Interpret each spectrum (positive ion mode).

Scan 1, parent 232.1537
dominant [40-100%] | 144.1012 [C7H14NO2+ (loss of C4H8O2)]
intermediate [10-40%] | 186.1532	114.0544 [C5H8NO2+]	98.0942
minor [0-10%] | 155.9830	145.1051	144.0546	142.0517	142.0136	119.0499
-> Ion formula C11H22NO4+; adduct and structure open. Likely class: Carboxylic acids and derivatives. RT = 2.4 min

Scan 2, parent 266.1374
dominant [40-100%] | 178.0864 [C10H12NO2+ (loss of C4H8O2)]	132.0809 [C9H10N+]
intermediate [10-40%] | 179.0896	105.0715 [C8H9+]
minor [0-10%] | 224.0908	133.0854	133.0617	131.0726	130.0655 [C9H8N+]	121.0617	119.0730	117.0538	107.0466	103.0567
-> Ion formula C14H20NO4+; adduct and structure open. Likely class: Carboxylic acids and derivatives. RT = 2.9 min

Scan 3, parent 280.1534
dominant [40-100%] | 192.1019 [C11H14NO2+ (loss of C4H8O2)]	146.0961 [C10H12N+]
intermediate [10-40%] | 193.1042	149.0215 [C8H5O3+]	147.0970	120.0822 [C8H10N+]
minor [0-10%] | 238.1100	233.1316	165.0641	131.0511	129.0688 [C10H9+]	119.0703 [C5H11O3+]	105.0675	103.0470
-> Ion formula C15H22NO4+; adduct and structure open. Likely class: Carboxylic acids and derivatives. RT = 3.3 min

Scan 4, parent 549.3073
dominant [40-100%] | 433.3304 [C24H49O4S+]	415.3175	397.3083 [C24H45O2S+]
intermediate [10-40%] | 416.3210	398.3132	379.2961	253.1961	213.1648	175.1472 [C13H19+]	173.1343 [C10H21S+]	161.1317 [C12H17+]	159.1170 [C12H15+]	147.1173 [C11H15+]	109.1026 [C8H13+]
-> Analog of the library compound (CC(CCCC(C)(O)COS(=O)(=O)O)C1CCC2C3C(O)CC4CC(O)CCC4(C)C3CC(O)C12C); mass difference +15.9949, +O. (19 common, 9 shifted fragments) Formula C27H48O9S, [M+H]+. The formula is firmer than the structure. RT = 4.2 min

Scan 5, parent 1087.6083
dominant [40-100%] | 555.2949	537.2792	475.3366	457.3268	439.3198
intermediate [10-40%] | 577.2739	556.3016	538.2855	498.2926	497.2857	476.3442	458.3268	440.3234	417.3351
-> Ion formula C54H96NaO16S2+; adduct and structure open. Likely class: Steroids and steroid derivatives. RT = 4.5 min

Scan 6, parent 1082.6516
dominant [40-100%] | 555.2977	537.2854	533.3155	515.3048	497.2923	479.2812	475.3377	457.3266 [C29H45O4+]	417.3353	399.3230 [C27H43O2+]
intermediate [10-40%] | 516.3037	439.3155 [C29H43O3+]	400.3238	381.3112 [C27H41O+]
-> Ion formula C54H100NO16S2+; adduct and structure open. Another ion of the same compound would help confirm this. RT = 4.7 min

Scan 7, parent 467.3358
dominant [40-100%] | 413.3034 [C27H41O3+ (loss of 3 H2O)]	159.1163 [C12H15+]
intermediate [10-40%] | 414.3050	367.2972 [C26H39O+]	255.2086 [C19H27+]	241.1943 [C18H25+]	213.1617 [C16H21+]	199.1497 [C15H19+]	187.1503	173.1326 [C13H17+]	161.1311 [C12H17+]	149.1327 [C11H17+]	147.1176 [C11H15+]	135.1178 [C10H15+]
-> Likely formula C27H46O6 ([M+H]+, ion C27H47O6+). Likely class: Steroids and steroid derivatives. RT = 4.7 min

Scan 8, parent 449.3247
dominant [40-100%] | 413.3012 [C27H41O3+ (loss of 2 H2O)]	159.1171 [C12H15+]
intermediate [10-40%] | 414.3114	413.2609	385.3224	368.3018	255.2125 [C19H27+]	201.1588	199.1516	175.1461 [C13H19+]	173.1341 [C13H17+]	161.1312 [C12H17+]	149.1315 [C11H17+]	133.1004 [C10H13+]
-> Ion formula C27H45O5+; adduct and structure open. Likely class: Steroids and steroid derivatives. RT = 4.8 min

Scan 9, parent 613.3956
dominant [40-100%] | 383.3311 [C27H43O+]
intermediate [10-40%] | 384.3330	365.3163	255.2122 [C19H27+]	215.1791 [C16H23+]	189.1600	141.0177 [C6H5O4+]
minor [0-10%] | 273.2206 [C19H29O+]	229.1945 [C17H25+]	221.1911 [C15H25O+]	203.1801 [C15H23+]	175.1486 [C13H19+]	161.1312 [C12H17+]	135.1159 [C10H15+]
-> Likely formula C33H56O10 ([M+H]+, ion C33H57O10+). Likely class: Steroids and steroid derivatives. RT = 5.0 min

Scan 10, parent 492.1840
dominant [40-100%] | 251.0907 [C13H15O5+]	193.0479 [C10H9O4+]
intermediate [10-40%] | 252.0950
minor [0-10%] | 489.3113	251.0327	208.0673	207.0591	194.0510	184.0722	163.0392	149.0217 [C8H5O3+]
-> Likely formula C24H26O10 ([M+NH4]+, ion C24H30NO10+). RT = 5.2 min

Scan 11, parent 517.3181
dominant [40-100%] | 401.3396 [C24H49O2S+]	383.3289	215.1781 [C16H23+]	203.1793 [C15H23+]
intermediate [10-40%] | 463.2872 [C27H43O4S+ (loss of 3 H2O)]	402.3429	384.3325	365.3195 [C24H45S+]	257.2244 [C19H29+]	201.1632 [C15H21+]	189.1627 [C14H21+]	175.1482 [C13H19+]	161.1330 [C12H17+]	135.1169 [C10H15+]
-> Level 3: related to the [M+H-H2O]+ ion of a known compound, CC(CCCC(C)(O)COS(=O)(=O)O)C1CCC2C3C(O)CC4CC(O)CCC4(C)C3CC(O)C12C, with +H2 (+2.0157 Da). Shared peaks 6, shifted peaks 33. Ion formula C27H49O7S+. Likely change: two more hydrogens (a reduced form). The link is tentative. RT = 5.4 min

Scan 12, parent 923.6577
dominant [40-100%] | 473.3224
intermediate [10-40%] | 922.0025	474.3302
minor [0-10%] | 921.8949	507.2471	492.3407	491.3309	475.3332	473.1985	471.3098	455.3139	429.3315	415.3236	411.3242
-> Ion formula C54H92NaO10+; adduct and structure open. Likely class: Steroids and steroid derivatives. RT = 5.8 min

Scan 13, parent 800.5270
dominant [40-100%] | 184.0737
intermediate [10-40%] | 617.4512	146.9831
minor [0-10%] | 800.5242 [C44H76NNaO8P+ precursor]	742.4247	741.4484 [C41H67NaO8P+ (loss of C3H9N)]	618.4515	595.4639	413.2654	226.9511	185.0762
-> Ion formula C44H76NNaO8P+; adduct and structure open. Likely class: Glycerophospholipids. RT = 8.3 min

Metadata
Source given for the study: animalia
Mass spectrometer: maXis
Preparation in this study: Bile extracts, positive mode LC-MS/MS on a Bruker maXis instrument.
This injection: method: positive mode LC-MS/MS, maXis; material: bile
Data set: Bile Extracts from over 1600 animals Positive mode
Tags: Bile Acids, Animals, Bile Salts
MassIVE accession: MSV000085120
